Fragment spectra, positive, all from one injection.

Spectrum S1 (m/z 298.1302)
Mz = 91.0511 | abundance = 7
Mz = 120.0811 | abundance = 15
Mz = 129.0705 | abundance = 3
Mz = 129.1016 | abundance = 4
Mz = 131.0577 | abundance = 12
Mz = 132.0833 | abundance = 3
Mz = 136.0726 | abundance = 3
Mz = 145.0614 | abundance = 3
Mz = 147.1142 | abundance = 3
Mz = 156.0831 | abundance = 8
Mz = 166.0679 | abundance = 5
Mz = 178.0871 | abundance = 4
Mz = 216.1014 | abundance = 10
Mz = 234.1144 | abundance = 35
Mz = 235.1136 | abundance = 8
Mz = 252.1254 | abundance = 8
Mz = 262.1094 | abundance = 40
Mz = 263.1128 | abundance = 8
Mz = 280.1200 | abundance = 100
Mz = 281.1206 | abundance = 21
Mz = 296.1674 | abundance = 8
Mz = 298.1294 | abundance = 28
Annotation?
C14H20NO6+; most likely C14H19NO6 as [M+H]+. No structure assigned. Class: Carboxylic acids and derivatives. Confidence 0.93. tR 1.5 min.
Peak formulas, by exact mass: m/z 298.1294 C14H20NO6+ (precursor); m/z 280.1200 C14H18NO5+ (loss of H2O); m/z 262.1094 C14H16NO4+ (loss of 2 H2O); m/z 252.1254 C13H18NO4+ (loss of CH2O2); m/z 234.1144 C13H16NO3+ (loss of CH2O2 + H2O); m/z 216.1014 C13H14NO2+ (loss of CH6O4); m/z 178.0871 C10H12NO2+; m/z 120.0811 C8H10N+
Ranked candidates for C14H19NO6 [M+H]+: 0.24 O=C(O)C(Cc1ccccc1)NCC1(O)OCC(O)C1O; 0.19 O=C(O)C(Cc1ccccc1)NCC(=O)C(O)C(O)CO; 0.57 not listed

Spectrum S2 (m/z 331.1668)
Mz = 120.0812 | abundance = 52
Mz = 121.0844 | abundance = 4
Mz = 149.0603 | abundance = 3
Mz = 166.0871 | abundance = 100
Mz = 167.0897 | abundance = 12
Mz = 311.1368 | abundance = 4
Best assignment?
Ion formula C18H23N2O4+; adduct and structure open. Class: Carboxylic acids and derivatives. Confidence 1.00. tR 1.3 min.
Peak formulas, by exact mass: m/z 166.0871 C9H12NO2+; m/z 120.0812 C8H10N+

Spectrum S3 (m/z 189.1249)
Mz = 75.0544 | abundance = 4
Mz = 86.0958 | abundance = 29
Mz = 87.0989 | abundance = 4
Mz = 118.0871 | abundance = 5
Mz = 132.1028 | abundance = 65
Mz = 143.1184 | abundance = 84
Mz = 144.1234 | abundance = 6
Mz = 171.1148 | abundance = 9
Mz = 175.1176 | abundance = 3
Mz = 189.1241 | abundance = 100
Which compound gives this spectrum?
Ion formula C8H17N2O3+; adduct and structure open. Class: Carboxylic acids and derivatives. Confidence 1.00. tR 1.4 min.
Peak formulas, by exact mass: m/z 189.1241 C8H17N2O3+ (precursor); m/z 143.1184 C7H15N2O+ (loss of CH2O2); m/z 132.1028 C6H14NO2+ (loss of C2H3NO); m/z 118.0871 C5H12NO2+ (loss of C3H5NO); m/z 86.0958 C5H12N+; m/z 75.0544 C2H7N2O+

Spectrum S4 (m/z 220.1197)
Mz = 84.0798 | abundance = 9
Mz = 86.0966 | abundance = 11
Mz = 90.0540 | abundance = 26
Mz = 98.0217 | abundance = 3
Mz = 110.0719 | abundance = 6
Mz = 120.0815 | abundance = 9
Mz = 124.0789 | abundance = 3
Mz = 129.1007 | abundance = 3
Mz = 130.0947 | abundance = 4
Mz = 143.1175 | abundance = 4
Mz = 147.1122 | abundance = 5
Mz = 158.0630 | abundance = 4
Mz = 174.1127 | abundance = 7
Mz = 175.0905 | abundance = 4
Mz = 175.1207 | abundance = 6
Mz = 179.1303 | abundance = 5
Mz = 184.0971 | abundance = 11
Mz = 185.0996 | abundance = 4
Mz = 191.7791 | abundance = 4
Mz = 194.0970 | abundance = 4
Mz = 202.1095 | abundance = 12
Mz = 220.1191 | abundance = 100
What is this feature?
Ion formula C9H18NO5+; adduct and structure open. Confidence 0.98. tR 1.6 min.
Peak formulas, by exact mass: m/z 220.1191 C9H18NO5+ (precursor); m/z 184.0971 C9H14NO3+ (loss of 2 H2O); m/z 174.1127 C8H16NO3+ (loss of CH2O2); m/z 120.0815 C8H10N+; m/z 90.0540 C3H8NO2+; m/z 86.0966 C5H12N+; m/z 84.0798 C5H10N+
Ranked candidates for C9H17NO5 [M+H]+: 0.35 pantothenic acid, CC(C)(CO)C(O)C(=O)NCCC(=O)O; 0.03 2-[(2,4-dihydroxy-3-methylpentanoyl)amino]propanoic acid, CC(NC(=O)C(O)C(C)C(C)O)C(=O)O; 0.62 not listed

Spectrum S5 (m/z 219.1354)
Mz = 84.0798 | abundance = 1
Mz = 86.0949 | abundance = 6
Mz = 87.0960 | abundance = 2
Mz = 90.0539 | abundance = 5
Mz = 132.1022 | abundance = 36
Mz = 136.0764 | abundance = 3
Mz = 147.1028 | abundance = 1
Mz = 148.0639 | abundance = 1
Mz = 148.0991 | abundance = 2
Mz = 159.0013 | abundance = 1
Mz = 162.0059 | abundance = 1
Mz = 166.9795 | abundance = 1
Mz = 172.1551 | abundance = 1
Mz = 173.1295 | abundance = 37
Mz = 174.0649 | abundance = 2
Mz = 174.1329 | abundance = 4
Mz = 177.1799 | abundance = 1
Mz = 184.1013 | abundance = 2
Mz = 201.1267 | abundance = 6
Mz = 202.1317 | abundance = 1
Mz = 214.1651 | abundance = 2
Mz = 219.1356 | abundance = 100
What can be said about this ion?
C9H19N2O4+; most likely C9H18N2O4 as [M+H]+. No structure assigned. Class: Carboxylic acids and derivatives. Confidence 0.93. tR 1.2 min.
Peak formulas, by exact mass: m/z 219.1356 C9H19N2O4+ (precursor); m/z 173.1295 C8H17N2O2+ (loss of CH2O2); m/z 136.0764 C8H10NO+ (loss of CH9NO3); m/z 132.1022 C6H14NO2+ (loss of C3H5NO2)
Ranked candidates for C9H18N2O4 [M+H]+: 0.32 Serylleucine, CC(C)CC(NC(=O)C(N)CO)C(=O)O; 0.09 Ser-Ile, CCC(C)C(NC(=O)C(N)CO)C(=O)O; 0.59 not listed

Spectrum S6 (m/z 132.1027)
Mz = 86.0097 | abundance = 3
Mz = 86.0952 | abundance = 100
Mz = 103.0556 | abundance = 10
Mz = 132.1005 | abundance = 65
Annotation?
Unassigned. tR 1.6 min.

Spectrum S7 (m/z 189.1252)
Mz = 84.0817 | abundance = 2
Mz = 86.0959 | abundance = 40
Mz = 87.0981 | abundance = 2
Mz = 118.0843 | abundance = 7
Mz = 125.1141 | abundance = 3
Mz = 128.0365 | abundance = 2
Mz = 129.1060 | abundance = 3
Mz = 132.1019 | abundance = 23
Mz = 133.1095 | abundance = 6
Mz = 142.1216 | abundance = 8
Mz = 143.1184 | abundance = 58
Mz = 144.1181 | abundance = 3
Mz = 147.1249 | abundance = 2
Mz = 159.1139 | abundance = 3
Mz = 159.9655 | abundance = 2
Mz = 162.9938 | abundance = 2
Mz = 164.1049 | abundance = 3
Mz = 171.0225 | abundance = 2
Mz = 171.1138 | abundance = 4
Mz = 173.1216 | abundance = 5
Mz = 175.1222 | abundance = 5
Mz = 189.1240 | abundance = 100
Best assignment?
Ion formula C8H17N2O3+; adduct and structure open. Class: Carboxylic acids and derivatives. Confidence 1.00. tR 1.0 min.
Peak formulas, by exact mass: m/z 189.1240 C8H17N2O3+ (precursor); m/z 171.1138 C8H15N2O2+ (loss of H2O); m/z 159.1139 C7H15N2O2+ (loss of CH2O); m/z 143.1184 C7H15N2O+ (loss of CH2O2); m/z 132.1019 C6H14NO2+ (loss of C2H3NO); m/z 86.0959 C5H12N+

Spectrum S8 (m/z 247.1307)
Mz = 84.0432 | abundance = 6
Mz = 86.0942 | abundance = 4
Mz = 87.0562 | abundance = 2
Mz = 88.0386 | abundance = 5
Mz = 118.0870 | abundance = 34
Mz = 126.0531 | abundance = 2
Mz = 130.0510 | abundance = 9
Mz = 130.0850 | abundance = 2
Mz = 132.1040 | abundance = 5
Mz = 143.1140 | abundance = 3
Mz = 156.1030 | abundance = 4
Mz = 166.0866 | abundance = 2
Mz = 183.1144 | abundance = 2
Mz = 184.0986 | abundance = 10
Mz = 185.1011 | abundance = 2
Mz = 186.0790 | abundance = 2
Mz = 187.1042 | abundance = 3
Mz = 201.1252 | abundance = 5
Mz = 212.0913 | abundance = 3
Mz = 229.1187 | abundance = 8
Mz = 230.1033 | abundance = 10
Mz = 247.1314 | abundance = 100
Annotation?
C10H19N2O5+; most likely C10H18N2O5 as [M+H]+. No structure assigned. Class: Carboxylic acids and derivatives. Confidence 0.96. tR 1.3 min.
Peak formulas, by exact mass: m/z 247.1314 C10H19N2O5+ (precursor); m/z 230.1033 C10H16NO5+ (loss of NH3); m/z 229.1187 C10H17N2O4+ (loss of H2O); m/z 212.0913 C10H14NO4+ (loss of H2O + NH3); m/z 201.1252 C9H17N2O3+ (loss of CH2O2); m/z 184.0986 C9H14NO3+ (loss of CH5NO2); m/z 183.1144 C9H15N2O2+ (loss of CH2O2 + H2O); m/z 166.0866 C9H12NO2+ (loss of CH7NO3); m/z 156.1030 C8H14NO2+ (loss of C2H5NO3); m/z 130.0510 C5H8NO3+; m/z 118.0870 C5H12NO2+; m/z 88.0386 C3H6NO2+; m/z 87.0562 C3H7N2O+
Ranked candidates for C10H18N2O5 [M+H]+: 0.30 gamma-glutamylvaline, CC(C)C(NC(=O)CCC(N)C(=O)O)C(=O)O; 0.13 2-amino-5-[[(1S)-1-carboxybutyl]amino]-5-oxopentanoic acid, CCCC(NC(=O)CCC(N)C(=O)O)C(=O)O; 0.57 not listed

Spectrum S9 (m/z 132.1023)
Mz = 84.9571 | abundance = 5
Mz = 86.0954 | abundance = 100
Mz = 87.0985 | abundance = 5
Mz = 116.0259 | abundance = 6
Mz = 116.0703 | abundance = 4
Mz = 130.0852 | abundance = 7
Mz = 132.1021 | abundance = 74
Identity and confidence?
Ion formula C6H14NO2+; adduct and structure open. Class: Carboxylic acids and derivatives. May be an in-source fragment. Confidence 1.00. tR 1.4 min.
Peak formulas, by exact mass: m/z 132.1021 C6H14NO2+ (precursor); m/z 116.0703 C5H10NO2+ (loss of CH4); m/z 86.0954 C5H12N+ (loss of CH2O2)

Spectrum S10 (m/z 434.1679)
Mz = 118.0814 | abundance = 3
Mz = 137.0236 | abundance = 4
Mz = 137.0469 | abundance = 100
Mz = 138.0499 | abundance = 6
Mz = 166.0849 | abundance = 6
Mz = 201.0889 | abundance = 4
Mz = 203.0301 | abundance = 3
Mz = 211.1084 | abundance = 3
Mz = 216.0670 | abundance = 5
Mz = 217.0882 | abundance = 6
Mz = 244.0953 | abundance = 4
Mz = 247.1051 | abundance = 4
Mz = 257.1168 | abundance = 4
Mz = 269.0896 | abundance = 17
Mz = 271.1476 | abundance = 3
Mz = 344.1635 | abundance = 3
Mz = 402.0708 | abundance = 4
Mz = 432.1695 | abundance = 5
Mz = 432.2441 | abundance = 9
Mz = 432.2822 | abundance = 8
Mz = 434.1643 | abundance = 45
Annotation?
No confident match or formula. tR 1.2 min.

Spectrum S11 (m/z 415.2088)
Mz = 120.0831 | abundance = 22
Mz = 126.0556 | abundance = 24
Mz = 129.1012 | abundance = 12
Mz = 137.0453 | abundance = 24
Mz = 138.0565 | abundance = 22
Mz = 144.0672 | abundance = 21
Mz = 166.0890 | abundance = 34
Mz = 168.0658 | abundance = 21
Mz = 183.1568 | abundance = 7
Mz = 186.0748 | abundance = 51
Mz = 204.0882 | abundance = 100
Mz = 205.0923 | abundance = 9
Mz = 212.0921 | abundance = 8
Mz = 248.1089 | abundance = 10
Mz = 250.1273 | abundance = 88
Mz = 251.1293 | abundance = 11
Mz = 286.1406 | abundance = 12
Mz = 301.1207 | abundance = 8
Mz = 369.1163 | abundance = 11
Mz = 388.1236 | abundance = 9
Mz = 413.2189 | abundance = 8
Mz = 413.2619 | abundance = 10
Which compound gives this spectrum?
No annotation. tR 1.3 min.

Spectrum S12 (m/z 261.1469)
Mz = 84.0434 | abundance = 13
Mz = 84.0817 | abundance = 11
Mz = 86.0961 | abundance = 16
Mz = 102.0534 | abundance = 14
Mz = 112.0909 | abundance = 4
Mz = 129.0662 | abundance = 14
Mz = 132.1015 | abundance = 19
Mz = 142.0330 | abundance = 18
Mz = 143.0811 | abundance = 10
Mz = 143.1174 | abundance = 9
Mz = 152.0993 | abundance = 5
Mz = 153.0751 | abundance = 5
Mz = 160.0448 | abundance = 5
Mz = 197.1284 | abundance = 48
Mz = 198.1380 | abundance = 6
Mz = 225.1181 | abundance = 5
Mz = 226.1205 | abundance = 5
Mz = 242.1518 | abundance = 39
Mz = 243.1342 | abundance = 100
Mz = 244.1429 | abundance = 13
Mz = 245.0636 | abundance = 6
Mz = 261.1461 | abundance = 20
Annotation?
C11H21N2O5+; most likely C11H20N2O5 as [M+H]+. No structure assigned. Class: Carboxylic acids and derivatives. Confidence 0.95. tR 1.4 min.
Peak formulas, by exact mass: m/z 261.1461 C11H21N2O5+ (precursor); m/z 243.1342 C11H19N2O4+ (loss of H2O); m/z 197.1284 C10H17N2O2+ (loss of CH2O2 + H2O); m/z 153.0751 C5H13O5+; m/z 143.1174 C7H15N2O+; m/z 143.0811 C6H11N2O2+; m/z 132.1015 C6H14NO2+; m/z 129.0662 C5H9N2O2+; m/z 86.0961 C5H12N+; m/z 84.0817 C5H10N+; m/z 84.0434 C4H6NO+
Ranked candidates for C11H20N2O5 [M+H]+: 0.17 Glu-Leu, CC(C)CC(NC(=O)C(N)CCC(=O)O)C(=O)O; 0.14 glutamylisoleucine, CCC(C)C(NC(=O)C(N)CCC(=O)O)C(=O)O; 0.05 gamma-Glutamylleucine, CC(C)CC(NC(=O)CCC(N)C(=O)O)C(=O)O; 0.64 not listed

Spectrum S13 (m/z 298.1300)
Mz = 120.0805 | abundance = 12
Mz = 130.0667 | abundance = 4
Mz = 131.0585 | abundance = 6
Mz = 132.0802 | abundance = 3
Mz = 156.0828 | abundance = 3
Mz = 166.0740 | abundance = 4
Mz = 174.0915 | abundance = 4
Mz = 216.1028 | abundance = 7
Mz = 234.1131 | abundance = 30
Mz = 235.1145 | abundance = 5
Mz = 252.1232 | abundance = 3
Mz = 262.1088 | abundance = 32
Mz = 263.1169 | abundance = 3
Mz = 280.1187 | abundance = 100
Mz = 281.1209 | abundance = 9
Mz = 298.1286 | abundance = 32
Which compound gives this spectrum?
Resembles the [M+H]+ spectrum of a known compound (O=CC(NC(Cc1ccccc1)C(=O)O)C(O)C(O)C(O)CO, m/z 328.1391); the precursor differs by -CH2O. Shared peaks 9, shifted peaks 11. That gives C14H19NO6 ([M+H]+). The formula is firmer than the structure. tR 1.6 min.
Peak formulas, by exact mass: m/z 298.1286 C14H20NO6+ (precursor); m/z 280.1187 C14H18NO5+ (loss of H2O); m/z 262.1088 C14H16NO4+ (loss of 2 H2O); m/z 252.1232 C13H18NO4+ (loss of CH2O2); m/z 234.1131 C13H16NO3+ (loss of CH2O2 + H2O); m/z 216.1028 C13H14NO2+ (loss of CH6O4); m/z 174.0915 C11H12NO+; m/z 132.0802 C9H10N+; m/z 120.0805 C8H10N+

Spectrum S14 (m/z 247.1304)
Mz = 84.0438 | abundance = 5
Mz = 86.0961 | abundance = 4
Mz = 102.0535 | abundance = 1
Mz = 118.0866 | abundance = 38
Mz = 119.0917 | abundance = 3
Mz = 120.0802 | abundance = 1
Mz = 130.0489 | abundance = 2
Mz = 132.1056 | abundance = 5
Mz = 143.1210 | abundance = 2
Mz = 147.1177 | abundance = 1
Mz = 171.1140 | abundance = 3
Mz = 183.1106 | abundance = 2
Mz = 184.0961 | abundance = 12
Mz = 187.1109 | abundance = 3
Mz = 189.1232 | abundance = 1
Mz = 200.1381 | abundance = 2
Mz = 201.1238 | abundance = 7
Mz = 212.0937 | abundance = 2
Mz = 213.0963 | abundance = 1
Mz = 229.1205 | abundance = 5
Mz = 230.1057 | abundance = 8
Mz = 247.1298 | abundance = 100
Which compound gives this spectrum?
C10H19N2O5+; most likely C10H18N2O5 as [M+H]+. No structure assigned. Class: Carboxylic acids and derivatives. Confidence 0.85. tR 1.4 min.
Peak formulas, by exact mass: m/z 247.1298 C10H19N2O5+ (precursor); m/z 229.1205 C10H17N2O4+ (loss of H2O); m/z 212.0937 C10H14NO4+ (loss of H2O + NH3); m/z 201.1238 C9H17N2O3+ (loss of CH2O2); m/z 184.0961 C9H14NO3+ (loss of CH5NO2); m/z 171.1140 C8H15N2O2+ (loss of C2H4O3); m/z 118.0866 C5H12NO2+; m/z 86.0961 C5H12N+; m/z 84.0438 C4H6NO+
Ranked candidates for C10H18N2O5 [M+H]+: 0.24 gamma-glutamylvaline, CC(C)C(NC(=O)CCC(N)C(=O)O)C(=O)O; 0.08 2-amino-5-[[(1S)-1-carboxybutyl]amino]-5-oxopentanoic acid, CCCC(NC(=O)CCC(N)C(=O)O)C(=O)O; 0.68 not listed

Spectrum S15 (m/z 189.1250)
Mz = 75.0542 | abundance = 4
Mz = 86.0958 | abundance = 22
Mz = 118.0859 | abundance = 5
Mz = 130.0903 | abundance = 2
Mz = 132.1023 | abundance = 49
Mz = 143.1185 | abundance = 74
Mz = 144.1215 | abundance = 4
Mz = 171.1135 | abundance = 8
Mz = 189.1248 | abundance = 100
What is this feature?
Ion formula C8H17N2O3+; adduct and structure open. Class: Carboxylic acids and derivatives. Confidence 1.00. tR 1.4 min.
Peak formulas, by exact mass: m/z 189.1248 C8H17N2O3+ (precursor); m/z 171.1135 C8H15N2O2+ (loss of H2O); m/z 143.1185 C7H15N2O+ (loss of CH2O2); m/z 132.1023 C6H14NO2+ (loss of C2H3NO); m/z 118.0859 C5H12NO2+ (loss of C3H5NO); m/z 86.0958 C5H12N+

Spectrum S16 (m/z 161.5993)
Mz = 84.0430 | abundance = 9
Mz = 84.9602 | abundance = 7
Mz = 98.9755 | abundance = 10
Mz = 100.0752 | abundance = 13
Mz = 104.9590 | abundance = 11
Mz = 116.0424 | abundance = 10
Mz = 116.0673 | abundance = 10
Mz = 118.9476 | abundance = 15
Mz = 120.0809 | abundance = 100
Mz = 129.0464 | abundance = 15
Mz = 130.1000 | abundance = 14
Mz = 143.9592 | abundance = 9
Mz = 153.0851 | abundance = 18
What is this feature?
Not annotated. tR 0.9 min.

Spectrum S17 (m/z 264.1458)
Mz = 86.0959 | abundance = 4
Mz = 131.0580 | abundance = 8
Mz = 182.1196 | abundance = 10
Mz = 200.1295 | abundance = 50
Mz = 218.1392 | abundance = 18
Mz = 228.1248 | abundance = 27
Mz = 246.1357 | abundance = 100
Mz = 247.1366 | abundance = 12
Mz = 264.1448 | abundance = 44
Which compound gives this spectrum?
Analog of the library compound (CC(C)CC(NC(C=O)C(O)C(O)C(O)CO)C(=O)O); mass difference -30.0106, -CH2O. (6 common, 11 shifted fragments) Formula C11H21NO6, [M+H]+. The formula is firmer than the structure. tR 0.7 min.
Peak formulas, by exact mass: m/z 264.1448 C11H22NO6+ (precursor); m/z 246.1357 C11H20NO5+ (loss of H2O); m/z 228.1248 C11H18NO4+ (loss of 2 H2O); m/z 218.1392 C10H20NO4+ (loss of CH2O2); m/z 200.1295 C10H18NO3+ (loss of CH2O2 + H2O); m/z 86.0959 C5H12N+

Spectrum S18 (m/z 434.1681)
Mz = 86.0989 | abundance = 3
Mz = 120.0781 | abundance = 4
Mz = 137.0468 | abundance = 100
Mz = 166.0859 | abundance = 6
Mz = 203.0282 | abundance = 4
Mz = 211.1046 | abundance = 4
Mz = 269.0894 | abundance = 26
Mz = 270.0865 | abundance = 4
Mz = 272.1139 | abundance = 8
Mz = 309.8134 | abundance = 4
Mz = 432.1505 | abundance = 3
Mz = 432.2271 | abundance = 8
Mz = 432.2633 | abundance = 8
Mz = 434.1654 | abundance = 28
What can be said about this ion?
No annotation. tR 1.2 min.

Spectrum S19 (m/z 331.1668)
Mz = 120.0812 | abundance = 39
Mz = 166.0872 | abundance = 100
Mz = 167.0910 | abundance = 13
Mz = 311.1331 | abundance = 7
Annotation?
Ion formula C18H23N2O4+; adduct and structure open. Class: Carboxylic acids and derivatives. Confidence 1.00. tR 1.2 min.
Peak formulas, by exact mass: m/z 166.0872 C9H12NO2+; m/z 120.0812 C8H10N+

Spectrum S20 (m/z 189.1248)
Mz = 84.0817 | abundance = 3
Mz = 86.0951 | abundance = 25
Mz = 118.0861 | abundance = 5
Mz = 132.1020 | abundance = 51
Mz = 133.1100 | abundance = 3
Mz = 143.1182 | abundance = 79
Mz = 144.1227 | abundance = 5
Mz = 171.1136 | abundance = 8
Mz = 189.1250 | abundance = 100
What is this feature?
C8H17N2O3+; most likely C8H16N2O3 as [M+H]+. No structure assigned. Class: Carboxylic acids and derivatives. Confidence 0.99. tR 1.4 min.
Peak formulas, by exact mass: m/z 189.1250 C8H17N2O3+ (precursor); m/z 171.1136 C8H15N2O2+ (loss of H2O); m/z 143.1182 C7H15N2O+ (loss of CH2O2); m/z 132.1020 C6H14NO2+ (loss of C2H3NO); m/z 118.0861 C5H12NO2+ (loss of C3H5NO)
Ranked candidates for C8H16N2O3 [M+H]+: 0.17 Gly-Ile, CCC(C)C(NC(=O)CN)C(=O)O; 0.83 not listed

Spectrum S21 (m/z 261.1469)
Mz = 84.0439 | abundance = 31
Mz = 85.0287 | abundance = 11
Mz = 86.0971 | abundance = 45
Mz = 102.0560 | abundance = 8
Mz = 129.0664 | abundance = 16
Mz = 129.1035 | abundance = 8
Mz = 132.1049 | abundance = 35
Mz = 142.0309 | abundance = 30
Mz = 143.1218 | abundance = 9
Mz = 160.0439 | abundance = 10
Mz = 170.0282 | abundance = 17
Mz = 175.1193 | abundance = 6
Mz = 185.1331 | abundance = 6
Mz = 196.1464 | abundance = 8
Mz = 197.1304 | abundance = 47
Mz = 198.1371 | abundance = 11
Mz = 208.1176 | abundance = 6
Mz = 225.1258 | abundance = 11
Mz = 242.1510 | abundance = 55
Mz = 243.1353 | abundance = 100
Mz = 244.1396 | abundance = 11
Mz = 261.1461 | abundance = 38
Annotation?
C11H21N2O5+; most likely C11H20N2O5 as [M+H]+. No structure assigned. Class: Carboxylic acids and derivatives. Confidence 0.95. tR 1.5 min.
Peak formulas, by exact mass: m/z 243.1353 C11H19N2O4+ (loss of H2O); m/z 208.1176 C8H18NO5+ (loss of C3H3N); m/z 197.1304 C10H17N2O2+ (loss of CH2O2 + H2O); m/z 129.1035 C6H13N2O+; m/z 129.0664 C5H9N2O2+; m/z 102.0560 C4H8NO2+; m/z 86.0971 C5H12N+; m/z 85.0287 C4H5O2+; m/z 84.0439 C4H6NO+
Ranked candidates for C11H20N2O5 [M+H]+: 0.17 Glu-Leu, CC(C)CC(NC(=O)C(N)CCC(=O)O)C(=O)O; 0.14 glutamylisoleucine, CCC(C)C(NC(=O)C(N)CCC(=O)O)C(=O)O; 0.05 gamma-Glutamylleucine, CC(C)CC(NC(=O)CCC(N)C(=O)O)C(=O)O; 0.64 not listed

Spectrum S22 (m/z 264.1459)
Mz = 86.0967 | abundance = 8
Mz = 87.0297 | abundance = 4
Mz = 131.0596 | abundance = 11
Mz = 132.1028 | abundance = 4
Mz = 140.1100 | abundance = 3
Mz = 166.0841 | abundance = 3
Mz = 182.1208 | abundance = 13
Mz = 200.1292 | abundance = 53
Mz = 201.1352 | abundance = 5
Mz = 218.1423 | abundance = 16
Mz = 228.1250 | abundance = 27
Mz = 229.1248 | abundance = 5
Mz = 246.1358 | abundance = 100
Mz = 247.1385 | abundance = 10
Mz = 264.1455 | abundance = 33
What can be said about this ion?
C11H22NO6+; most likely C11H21NO6 as [M+H]+. No structure assigned. Class: Carboxylic acids and derivatives. Confidence 0.98. tR 0.7 min.
Peak formulas, by exact mass: m/z 264.1455 C11H22NO6+ (precursor); m/z 246.1358 C11H20NO5+ (loss of H2O); m/z 228.1250 C11H18NO4+ (loss of 2 H2O); m/z 200.1292 C10H18NO3+ (loss of CH2O2 + H2O); m/z 132.1028 C6H14NO2+; m/z 86.0967 C5H12N+
Ranked candidates for C11H21NO6 [M+H]+: 0.19 CC(C)CC(NCC(=O)C(O)C(O)CO)C(=O)O; 0.11 CC(C)CC(NCC1(O)OCC(O)C1O)C(=O)O (in silico); 0.04 CCC(C)C(NCC(=O)C(O)C(O)CO)C(=O)O; 0.66 not listed

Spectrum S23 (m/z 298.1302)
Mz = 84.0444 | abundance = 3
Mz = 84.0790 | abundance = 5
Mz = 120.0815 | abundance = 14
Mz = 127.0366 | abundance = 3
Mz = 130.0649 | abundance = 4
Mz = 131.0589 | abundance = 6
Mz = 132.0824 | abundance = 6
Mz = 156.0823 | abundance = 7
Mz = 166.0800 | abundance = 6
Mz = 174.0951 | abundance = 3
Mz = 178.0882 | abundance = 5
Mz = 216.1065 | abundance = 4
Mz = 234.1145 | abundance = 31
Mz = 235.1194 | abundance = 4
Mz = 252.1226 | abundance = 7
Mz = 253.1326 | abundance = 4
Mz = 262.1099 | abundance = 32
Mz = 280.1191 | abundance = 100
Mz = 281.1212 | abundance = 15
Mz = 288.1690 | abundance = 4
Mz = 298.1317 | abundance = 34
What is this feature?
C14H20NO6+; most likely C14H19NO6 as [M+H]+. No structure assigned. Class: Carboxylic acids and derivatives. Confidence 0.93. tR 1.5 min.
Peak formulas, by exact mass: m/z 298.1317 C14H20NO6+ (precursor); m/z 280.1191 C14H18NO5+ (loss of H2O); m/z 262.1099 C14H16NO4+ (loss of 2 H2O); m/z 252.1226 C13H18NO4+ (loss of CH2O2); m/z 234.1145 C13H16NO3+ (loss of CH2O2 + H2O); m/z 156.0823 C11H10N+; m/z 120.0815 C8H10N+
Ranked candidates for C14H19NO6 [M+H]+: 0.24 O=C(O)C(Cc1ccccc1)NCC1(O)OCC(O)C1O; 0.19 O=C(O)C(Cc1ccccc1)NCC(=O)C(O)C(O)CO; 0.57 not listed

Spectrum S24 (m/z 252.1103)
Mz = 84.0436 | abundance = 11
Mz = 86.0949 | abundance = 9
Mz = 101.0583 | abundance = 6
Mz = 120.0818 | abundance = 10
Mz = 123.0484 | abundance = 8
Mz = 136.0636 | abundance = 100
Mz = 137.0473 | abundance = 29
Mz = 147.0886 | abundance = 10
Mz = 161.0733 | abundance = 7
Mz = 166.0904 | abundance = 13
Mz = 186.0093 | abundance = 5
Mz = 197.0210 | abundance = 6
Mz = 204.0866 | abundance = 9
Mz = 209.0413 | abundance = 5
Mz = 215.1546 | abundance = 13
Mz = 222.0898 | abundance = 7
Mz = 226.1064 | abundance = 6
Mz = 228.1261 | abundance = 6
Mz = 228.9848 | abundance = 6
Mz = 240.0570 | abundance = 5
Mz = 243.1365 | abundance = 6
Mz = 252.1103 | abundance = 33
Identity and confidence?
C10H14N5O3+; most likely C10H13N5O3 as [M+H]+. No structure assigned. Confidence 0.92. tR 0.9 min.
Peak formulas, by exact mass: m/z 252.1103 C10H14N5O3+ (precursor); m/z 147.0886 C4H11N4O2+; m/z 137.0473 C7H7NO2+•; m/z 136.0636 C7H8N2O+•; m/z 120.0818 C8H10N+
Ranked candidates for C10H13N5O3 [M+H]+: 0.11 cordycepin, Nc1ncnc2c1ncn2C1OC(CO)CC1O; 0.04 Deoxyadenosine, Nc1ncnc2c1ncn2C1CC(O)C(CO)O1; 0.03 Oxetanocin A, Nc1ncnc2c1ncn2C1OC(CO)C1CO; 0.82 not listed

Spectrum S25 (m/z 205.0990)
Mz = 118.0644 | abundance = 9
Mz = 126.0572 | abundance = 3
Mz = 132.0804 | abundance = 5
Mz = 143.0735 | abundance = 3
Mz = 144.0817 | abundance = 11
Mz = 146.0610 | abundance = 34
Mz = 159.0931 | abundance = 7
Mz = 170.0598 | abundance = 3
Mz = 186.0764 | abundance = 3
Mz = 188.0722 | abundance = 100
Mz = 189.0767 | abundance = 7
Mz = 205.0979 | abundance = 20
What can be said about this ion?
Putatively Tryptophan (C11H12N2O2, [M+H]+): NC(Cc1c[nH]c2ccccc12)C(=O)O The spectrum does not separate it from O=C(O)CNCc1c[nH]c2ccccc12. Belongs to Organoheterocyclic compounds / Indoles and derivatives. tR 1.6 min.
Peak formulas, by exact mass: m/z 205.0979 C11H13N2O2+ (precursor); m/z 188.0722 C11H10NO2+ (loss of NH3); m/z 170.0598 C11H8NO+ (loss of H2O + NH3); m/z 159.0931 C10H11N2+ (loss of CH2O2); m/z 146.0610 C9H8NO+ (loss of C2H5NO); m/z 144.0817 C10H10N+ (loss of CH3NO2); m/z 132.0804 C9H10N+ (loss of C2H3NO2); m/z 118.0644 C8H8N+ (loss of C3H5NO2)

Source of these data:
Source: Mus musculus
Mass spectrometer: maXis
Sample metadata: method: reverse phase C18, ESI positive, maXis Impact HD; health: NASH, obesity, CD8KO; genotype: Cd8a knockout; extract: ethanol-water (9:1); time: 6 months; strain: C57Bl/6; treatment: high-fat diet; material: feces; antibiotics: none
Data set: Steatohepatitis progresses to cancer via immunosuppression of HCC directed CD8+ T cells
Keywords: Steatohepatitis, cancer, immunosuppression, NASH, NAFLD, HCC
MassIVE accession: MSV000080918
